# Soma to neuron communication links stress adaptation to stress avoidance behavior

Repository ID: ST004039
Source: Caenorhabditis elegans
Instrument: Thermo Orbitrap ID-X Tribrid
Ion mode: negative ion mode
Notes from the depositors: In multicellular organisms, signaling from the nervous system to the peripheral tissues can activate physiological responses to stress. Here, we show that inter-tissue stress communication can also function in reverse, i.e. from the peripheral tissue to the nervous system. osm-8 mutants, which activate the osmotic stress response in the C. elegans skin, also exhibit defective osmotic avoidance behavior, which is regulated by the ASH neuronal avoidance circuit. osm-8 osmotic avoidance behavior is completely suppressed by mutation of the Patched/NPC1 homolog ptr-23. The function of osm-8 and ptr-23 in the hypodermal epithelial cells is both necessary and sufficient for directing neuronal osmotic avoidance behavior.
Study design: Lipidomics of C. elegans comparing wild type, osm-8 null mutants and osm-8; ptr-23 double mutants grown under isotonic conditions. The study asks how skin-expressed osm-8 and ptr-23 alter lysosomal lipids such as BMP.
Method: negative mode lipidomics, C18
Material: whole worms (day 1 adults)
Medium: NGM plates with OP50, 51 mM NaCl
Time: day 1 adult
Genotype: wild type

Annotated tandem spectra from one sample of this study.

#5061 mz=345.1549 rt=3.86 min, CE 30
59.0139 <100> <C2H3O2->
87.0087 <34> <C3H3O3->
139.9689 <19>
180.8422 <19>
345.1554 <43> <C16H25O8- (precursor)>
Composition C16H25O8-; not identified further. Estimated probability 0.91.

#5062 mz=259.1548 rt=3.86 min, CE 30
57.0343 <21> <C3H5O->
59.0139 <89> <C2H3O2->
87.0084 <100> <C3H3O3->
118.0107 <18>
143.0716 <24> <C7H11O3->
189.8396 <22>
259.1534 <44> <C13H23O5- (precursor)>
Composition C13H23O5-; not identified further. Estimated probability 0.99.

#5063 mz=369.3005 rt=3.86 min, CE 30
59.0139 <29> <C2H3O2->
351.2902 <13> <C22H39O3- (loss of H2O)>
369.3015 <100> <C22H41O4- (precursor)>
Composition C22H41O4-; not identified further. Estimated probability 0.99.
Structure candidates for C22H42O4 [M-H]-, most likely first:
Docosanedioate, O=C(O)CCCCCCCCCCCCCCCCCCCCC(=O)O, p=0.18
other, p=0.82

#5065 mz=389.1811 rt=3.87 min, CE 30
59.0138 <100> <C2H3O2->
87.0086 <8> <C3H3O3->
193.1312 <5>
228.1029 <5>
Composition C18H29O9-; not identified further. Estimated probability 0.95.

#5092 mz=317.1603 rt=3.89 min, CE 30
51.0777 <17>
57.0346 <31> <C3H5O->
59.0137 <100> <C2H3O2->
70.0634 <18>
86.0772 <17>
87.0087 <44> <C3H3O3->
99.0452 <37> <C5H7O2->
109.8521 <14>
113.0608 <19> <C6H9O2->
139.0755 <17> <C8H11O2->
143.0706 <19> <C7H11O3->
309.3148 <18>
317.1593 <24> <C15H25O7- (precursor)>
Composition C15H25O7-; not identified further. Estimated probability 0.92.

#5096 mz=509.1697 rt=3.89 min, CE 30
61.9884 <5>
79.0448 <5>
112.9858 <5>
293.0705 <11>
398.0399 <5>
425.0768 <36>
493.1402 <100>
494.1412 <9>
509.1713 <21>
Not annotated.

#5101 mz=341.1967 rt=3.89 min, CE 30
59.0140 <100> <C2H3O2->
75.0085 <40> <C2H3O3->
87.0091 <36> <C3H3O3->
281.2496 <43>
341.1932 <74> <C18H29O6- (precursor)>
Composition C18H29O6-; not identified further. Estimated probability 0.90.

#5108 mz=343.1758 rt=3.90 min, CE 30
59.0140 <100> <C2H3O2->
87.0093 <40> <C3H3O3->
89.0250 <32> <C3H5O3->
194.9494 <45>
Composition C17H27O7-; not identified further. Estimated probability 0.97.

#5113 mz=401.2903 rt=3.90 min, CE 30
59.0138 <100> <C2H3O2->
303.2333 <7> <C20H31O2- (loss of C2H10O4)>
337.7466 <4>
341.1966 <6>
370.7597 <4>
Composition C22H41O6-; not identified further. Estimated probability 0.95.

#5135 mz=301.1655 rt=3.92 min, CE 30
59.0139 <100> <C2H3O2->
78.8987 <28>
87.0091 <36> <C3H3O3->
257.1371 <27>
Composition C15H25O6-; not identified further. Estimated probability 0.96.

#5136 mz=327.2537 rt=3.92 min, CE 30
57.0348 <47> <C3H5O->
59.0138 <63> <C2H3O2->
264.9954 <32>
327.2545 <100> <C19H35O4- (precursor)>
Composition C19H35O4-; not identified further. Estimated probability 0.99.

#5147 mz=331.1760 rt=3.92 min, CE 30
59.0139 <100> <C2H3O2->
63.0435 <9>
87.0089 <16> <C3H3O3->
271.1185 <18> <C13H19O6- (loss of C3H8O)>
331.1788 <11> <C16H27O7- (precursor)>
Composition C16H27O7-; not identified further. Estimated probability 0.98.

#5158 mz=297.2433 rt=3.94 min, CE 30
59.0138 <3> <C2H3O2->
87.0084 <3> <C3H3O3->
215.0962 <3>
253.2529 <6> <C17H33O- (loss of CO2)>
297.2436 <100> <C18H33O3- (precursor)>
Composition C18H33O3-; not identified further. Estimated probability 0.96.

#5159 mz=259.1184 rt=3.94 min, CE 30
52.9110 <18>
57.0347 <17> <C3H5O->
59.0139 <72> <C2H3O2->
87.0083 <91> <C3H3O3->
99.0452 <19> <C5H7O2->
143.0705 <23> <C7H11O3->
259.1192 <100> <C12H19O6- (precursor)>
Composition C12H19O6-; not identified further. Estimated probability 1.00.

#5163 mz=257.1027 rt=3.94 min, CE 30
57.0346 <41> <C3H5O->
59.0138 <66> <C2H3O2->
87.0086 <42> <C3H3O3->
153.0930 <53> <C9H13O2->
214.2691 <40>
257.1029 <100> <C12H17O6- (precursor)>
Composition C12H17O6-; not identified further. Estimated probability 0.99.

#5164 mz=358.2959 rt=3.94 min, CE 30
57.0345 <16> <C3H5O->
59.0138 <100> <C2H3O2->
87.0083 <15> <C3H3O3->
195.9999 <14>
258.1050 <12>
Composition C20H40NO4-; not identified further. Estimated probability 0.97.

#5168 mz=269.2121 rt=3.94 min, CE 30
59.0139 <16> <C2H3O2->
87.0087 <12> <C3H3O3->
104.9967 <11>
269.2129 <100> <C16H29O3- (precursor)>
Composition C16H29O3-; not identified further. Estimated probability 0.94.

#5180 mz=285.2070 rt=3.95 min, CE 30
59.0139 <67> <C2H3O2->
70.9143 <28>
87.0090 <40> <C3H3O3->
202.1550 <34>
267.1968 <36> <C16H27O3- (loss of H2O)>
285.2082 <100> <C16H29O4- (precursor)>
Composition C16H29O4-; not identified further. Estimated probability 0.98.

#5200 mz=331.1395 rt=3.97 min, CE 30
59.0138 <100> <C2H3O2->
87.0087 <11> <C3H3O3->
186.8540 <8>
271.1180 <15> <C13H19O6- (loss of C2H4O2)>
Composition C15H23O8-; not identified further. Estimated probability 0.99.

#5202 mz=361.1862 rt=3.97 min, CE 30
59.0139 <100> <C2H3O2->
63.0055 <22>
165.0768 <24> <C6H13O5->
284.7962 <23>
346.7430 <24>
Composition C17H29O8-; not identified further. Estimated probability 0.93.

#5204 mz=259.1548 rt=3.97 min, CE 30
59.0140 <54> <C2H3O2->
87.0085 <100> <C3H3O3->
99.0451 <23> <C5H7O2->
113.0594 <14>
143.0700 <16>
148.0090 <15>
259.1549 <43> <C13H23O5- (precursor)>
Composition C13H23O5-; not identified further. Estimated probability 1.00.

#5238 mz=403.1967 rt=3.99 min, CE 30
57.0347 <13> <C3H5O->
59.0138 <100> <C2H3O2->
81.0864 <15>
113.0606 <16> <C6H9O2->
141.9425 <13>
255.2358 <14>
Composition C19H31O9-; not identified further. Estimated probability 0.97.

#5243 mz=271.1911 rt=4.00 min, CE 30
52.9000 <27>
59.0139 <42> <C2H3O2->
106.8996 <26>
183.1029 <31> <C10H15O3- (loss of C5H12O)>
271.1922 <100> <C15H27O4- (precursor)>
Composition C15H27O4-; not identified further. Estimated probability 0.98.

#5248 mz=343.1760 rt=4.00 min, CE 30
59.0139 <100> <C2H3O2->
86.9874 <30>
89.0248 <33> <C3H5O3->
283.7990 <38>
322.8882 <33>
Composition C17H27O7-; not identified further. Estimated probability 0.96.

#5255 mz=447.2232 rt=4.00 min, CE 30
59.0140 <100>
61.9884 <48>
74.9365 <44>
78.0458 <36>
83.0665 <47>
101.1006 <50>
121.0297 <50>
Not annotated.

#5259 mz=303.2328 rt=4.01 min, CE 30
59.0138 <4> <C2H3O2->
205.1956 <1> <C15H25- (loss of C5H6O2)>
259.2430 <6> <C19H31- (loss of CO2)>
285.2219 <1> <C20H29O- (loss of H2O)>
303.2328 <100> <C20H31O2- (precursor)>
Ion C20H31O2-, likely [M-H]- of C20H32O2; structure open. Class: Fatty Acyls. Estimated probability 0.97.

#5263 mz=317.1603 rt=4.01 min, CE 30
57.0346 <32> <C3H5O->
59.0138 <100> <C2H3O2->
87.0090 <31> <C3H3O3->
99.0453 <61> <C5H7O2->
99.9402 <14>
113.0615 <16> <C6H9O2->
257.1420 <18>
317.1597 <28> <C15H25O7- (precursor)>
Composition C15H25O7-; not identified further. Estimated probability 0.92.

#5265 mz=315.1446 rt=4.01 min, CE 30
59.0138 <100> <C2H3O2->
84.9984 <18>
87.0087 <49> <C3H3O3->
217.0755 <18>
255.2326 <27>
315.1422 <36> <C15H23O7- (precursor)>
Composition C15H23O7-; not identified further. This ion alone may not settle the call. Estimated probability 0.95.

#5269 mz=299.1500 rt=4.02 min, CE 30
59.0138 <100> <C2H3O2->
67.0568 <19>
87.0092 <28> <C3H3O3->
217.0034 <63>
299.1482 <46> <C15H23O6- (precursor)>
Composition C15H23O6-; not identified further. This ion alone may not settle the call. Estimated probability 0.92.
